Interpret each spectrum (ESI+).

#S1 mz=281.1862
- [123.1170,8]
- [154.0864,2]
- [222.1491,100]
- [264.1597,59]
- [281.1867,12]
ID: Ion formula C15H25N2O3+; adduct and structure open. Elutes at 5.5 min.
Assigned peaks: 281.1867 C15H25N2O3+ precursor; 264.1597 C15H22NO3+ loss of NH3; 222.1491 C13H20NO2+ loss of C2H5NO; 123.1170 C9H15+

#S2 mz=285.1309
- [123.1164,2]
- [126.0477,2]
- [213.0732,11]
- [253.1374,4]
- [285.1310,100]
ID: Ion formula C12H22NaO6+; adduct and structure open. Elutes at 6.7 min.
Assigned peaks: 285.1310 C12H22NaO6+ precursor; 213.0732 C8H14NaO5+ loss of C4H8O; 123.1164 C9H15+
Chance of each structure for C12H22O6 [M+Na]+: bis(2-ethoxyethyl) butanedioate, CCOCCOC(=O)CCC(=O)OCCOCC: 12%; something else: 88%

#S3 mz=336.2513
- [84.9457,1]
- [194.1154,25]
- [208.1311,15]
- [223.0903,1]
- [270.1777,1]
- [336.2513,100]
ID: Ion formula C18H35NNaO3+; adduct and structure open. Elutes at 9.5 min.
Assigned peaks: 336.2513 C18H35NNaO3+ precursor; 208.1311 C10H19NNaO2+; 194.1154 C9H17NNaO2+

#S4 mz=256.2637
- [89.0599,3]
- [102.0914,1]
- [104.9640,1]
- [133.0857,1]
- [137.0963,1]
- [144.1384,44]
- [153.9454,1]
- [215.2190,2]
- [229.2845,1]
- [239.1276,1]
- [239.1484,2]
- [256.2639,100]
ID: Likely formula C16H33NO ([M+H]+, ion C16H34NO+). Likely class: Fatty Acyls. Elutes at 10.6 min.
Assigned peaks: 256.2639 C16H34NO+ precursor; 144.1384 C8H18NO+
Chance of each structure for C16H33NO [M+H]+: N-octyloctanamide, CCCCCCCCNC(=O)CCCCCCC: 17%; N-(6-methylheptyl)octanamide, CCCCCCCC(=O)NCCCCCC(C)C: 3%; something else: 80%

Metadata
Source given for the study: environmental samples
Acquired on: Q Exactive
Study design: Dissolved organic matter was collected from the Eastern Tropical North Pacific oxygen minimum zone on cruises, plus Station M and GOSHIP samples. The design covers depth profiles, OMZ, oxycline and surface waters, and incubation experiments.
Run details: extract: solid phase extraction (PPL), methanol; material: dissolved organic matter from seawater (PPL extract); method: C18 reverse phase, Q Exactive, positive ESI
Project: Lab ETNP 2017 and 2018
